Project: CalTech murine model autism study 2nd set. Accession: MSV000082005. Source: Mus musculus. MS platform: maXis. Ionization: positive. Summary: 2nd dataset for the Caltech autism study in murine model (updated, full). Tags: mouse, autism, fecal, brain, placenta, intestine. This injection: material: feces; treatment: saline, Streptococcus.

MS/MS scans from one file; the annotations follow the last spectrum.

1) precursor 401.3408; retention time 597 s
(137.059,100.0) C8H9O2+
(138.062,6.0)
(151.075,4.9) C9H11O2+
(163.075,8.7) C10H11O2+
(177.091,35.4) C11H13O2+
(191.105,10.6)
(193.120,4.5)
(401.340,17.5) C27H45O2+ (precursor)
2) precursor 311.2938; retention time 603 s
(81.070,8.5) C6H9+
(83.085,8.3) C6H11+
(85.101,2.9) C6H13+
(93.069,2.7) C7H9+
(95.086,7.8) C7H11+
(97.065,5.3) C6H9O+
(97.101,10.7) C7H13+
(107.085,4.1) C8H11+
(109.099,3.9)
(111.080,3.5) C7H11O+
(111.116,9.5) C8H15+
(121.100,9.2) C9H13+
(123.116,3.8) C9H15+
(125.096,3.3) C8H13O+
(125.131,2.7)
(135.116,10.3) C10H15+
(137.133,2.7) C10H17+
(139.110,5.2) C9H15O+
(149.131,9.3) C11H17+
(151.146,2.8)
(157.123,3.6)
(163.149,3.7)
(165.162,3.4)
(167.141,2.6) C11H19O+
(171.138,2.9)
(177.164,6.0)
(191.176,3.0)
(205.196,2.6)
(247.241,34.9) C18H31+ loss of C2H8O2
(248.244,8.2)
(265.251,52.3) C18H33O+ loss of C2H6O
(266.253,10.1)
(270.277,5.2)
(311.293,100.0) C20H39O2+ (precursor)
3) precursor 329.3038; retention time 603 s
(81.070,7.3) C6H9+
(83.085,7.7) C6H11+
(85.100,5.2) C6H13+
(97.065,5.7) C6H9O+
(97.101,9.4) C7H13+
(107.084,4.9) C8H11+
(109.101,5.0) C8H13+
(111.080,6.0) C7H11O+
(111.116,6.0) C8H15+
(121.100,12.4) C9H13+
(123.118,4.1)
(125.134,5.0)
(135.116,13.9) C10H15+
(139.110,5.0) C9H15O+
(149.132,7.9) C11H17+
(177.163,6.1) C13H21+
(247.241,27.3) C18H31+ loss of C2H10O3
(248.241,7.1)
(265.251,36.7) C18H33O+ loss of C2H8O2
(266.257,8.3)
(311.293,100.0) C20H39O2+ loss of H2O
(312.297,21.5)
(313.301,4.4)
4) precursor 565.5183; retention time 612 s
(81.071,4.6) C6H9+
(83.086,7.3) C6H11+
(85.101,5.2) C6H13+
(95.086,7.2) C7H11+
(97.101,8.3) C7H13+
(109.101,4.7) C8H13+
(111.079,4.9) C7H11O+
(121.102,10.6) C9H13+
(123.115,5.0) C9H15+
(125.095,7.4) C8H13O+
(135.116,17.8) C10H15+
(139.110,4.9) C9H15O+
(149.131,10.4) C11H17+
(151.150,4.9)
(153.127,9.1) C10H17O+
(163.146,10.6)
(167.141,7.4)
(171.137,5.6) C10H19O2+
(177.162,5.7)
(181.159,4.5) C12H21O+
(185.151,6.0)
(191.181,4.0)
(199.168,4.6) C12H23O2+
(247.241,31.1) C18H31+
(248.241,5.7)
(265.252,100.0) C18H33O+
(266.254,20.2)
(283.262,79.8) C18H35O2+
(284.265,14.9)
(529.495,18.3) C36H65O2+ loss of 2 H2O
(530.503,6.5)
(547.508,16.6) C36H67O3+ loss of H2O
(548.513,6.3)
5) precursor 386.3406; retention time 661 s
(105.070,24.6) C8H9+
(109.100,3.5)
(122.029,2.0)
(122.096,21.0) C8H12N+
(127.942,2.4)
(135.117,3.5) C10H15+
(138.094,2.8)
(148.071,2.2)
(149.126,1.9)
(150.133,2.2)
(161.131,2.2) C12H17+
(169.979,1.9)
(190.122,1.9) C12H16NO+
(204.132,3.1)
(207.030,2.1)
(232.141,1.9)
(241.218,3.4)
(242.124,1.9)
(255.254,1.9)
(279.225,1.9)
(282.279,2.5) C18H36NO+
(303.234,2.2)
(320.689,2.3)
(326.340,5.3)
(332.261,2.0)
(338.336,6.2)
(348.325,2.0) C23H42NO+ loss of C3H2
(349.345,4.2)
(355.675,2.4)
(356.278,3.1)
(368.309,2.0)
(384.214,2.2)
(384.274,2.4)
(384.352,3.9)
(384.387,6.9)
(386.340,100.0) C26H44NO+ (precursor)
6) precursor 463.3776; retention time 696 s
(83.087,1.1)
(85.103,0.8)
(97.101,0.6) C7H13+
(109.064,0.8) C7H9O+
(111.116,0.7) C8H15+
(121.100,0.8) C9H13+
(123.080,1.4) C8H11O+
(125.058,0.9) C7H9O2+
(127.075,7.5) C7H11O2+
(139.074,16.0) C8H11O2+
(140.077,1.0)
(151.074,0.9)
(165.091,0.9) C10H13O2+
(167.071,1.3)
(177.091,2.5) C11H13O2+
(189.125,0.7)
(301.288,0.9) C22H37+
(319.264,0.8) C21H35O2+
(319.297,2.4) C22H39O+
(320.305,0.7)
(347.329,2.7) C24H43O+
(373.308,1.1) C25H41O2+ loss of C4H10O2
(403.360,0.8)
(417.374,4.4)
(418.369,0.9)
(445.367,12.6) C29H49O3+ loss of H2O
(446.372,3.9)
(463.378,100.0) C29H51O4+ (precursor)
7) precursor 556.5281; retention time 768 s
(240.273,2.3)
(252.268,7.7) C17H34N+
(253.274,1.5)
(266.285,3.9) C18H36N+
(268.266,2.6)
(270.279,15.5) C17H36NO+
(271.285,1.8)
(284.293,5.2) C18H38NO+
(288.289,2.8) C17H38NO2+
(312.284,1.3)
(520.506,10.9) C34H66NO2+ loss of 2 H2O
(521.513,2.1)
(538.517,31.4) C34H68NO3+ loss of H2O
(539.523,12.0)
(540.521,4.0)
(553.352,2.2)
(553.841,1.6)
(554.421,1.5)
(554.514,1.8)
(556.529,100.0) C34H70NO4+ (precursor)
8) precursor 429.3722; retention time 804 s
(137.097,3.4)
(149.095,3.5) C10H13O+
(163.111,5.8) C11H15O+
(164.082,6.4) C10H12O2+•
(165.090,53.3) C10H13O2+
(166.093,5.6)
(177.091,5.5) C11H13O2+
(191.105,6.4) C12H15O2+
(205.121,5.5) C13H17O2+
(219.136,2.8)
(427.300,5.3)
(429.373,100.0) C29H49O2+ (precursor)

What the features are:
1 (401.3408): Ion formula C27H45O2+; adduct and structure open. Likely class: Prenol lipids. Estimated probability 0.99.
Structure candidates for C27H44O2 [M+H]+, most likely first: CC(=CCCC1(C)CCc2cc(O)cc(C)c2O1)CCCC(C)CCCC(C)C, p=0.30; other, p=0.70
2 (311.2938): Ion formula C20H39O2+; adduct and structure open. Likely class: Fatty Acyls. Possibly an in-source product of 3.
3 (329.3038): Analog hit: Methyl 12-hydroxyoctadecanoate | CCCCCCC(O)CCCCCCCCCCC(=O)OC | [M+H]+ | delta +14.0157 | +CH2. So [M+H]+ of C20H40O3. Most simply one more CH2 (methylated form or homolog), position undetermined. The link is tentative.
4 (565.5183): Ion formula C36H69O4+; adduct and structure open. Likely class: Fatty Acyls. Estimated probability 1.00.
5 (386.3406): Ion C26H44NO+, likely [M+H]+ of C26H43NO; structure open. Likely class: Fatty Acyls.
6 (463.3776): Ion C29H51O4+, likely [M+H]+ of C29H50O4; structure open.
Structure candidates for C29H50O4 [M+H]+, most likely first: Alpha-Tocospiro A, CC(=O)C1(O)C(C)=C(C)C(=O)C12CCC(C)(CCCC(C)CCCC(C)CCCC(C)C)O2, p=0.15; CC(=O)C12OC(C)(CCCC(C)CCCC(C)CCCC(C)C)CCC1(O)C(=O)C(C)=C2C, p=0.09; CC1=C(CCC(C)(O)CCCC(C)CCCC(C)CCCC(C)C)C(=O)C2(C)OC2(C)C1=O, p=0.05; CC1=C(C)C(=O)C2(C)OC(C)(CCCC(C)CCCC(C)CCCC(C)C)CCC2(O)C1=O, p=0.04; CC1=C(C)C(=O)C2(CCC(C)(O)CCCC(C)CCCC(C)CCCC(C)C)OC2(C)C1=O, p=0.04; other, p=0.63
7 (556.5281): Ion C34H70NO4+, likely [M+H]+ of C34H69NO4; structure open. Likely class: Sphingolipids. Estimated probability 0.97.
8 (429.3722): Ion formula C29H49O2+; adduct and structure open. Likely class: Prenol lipids.
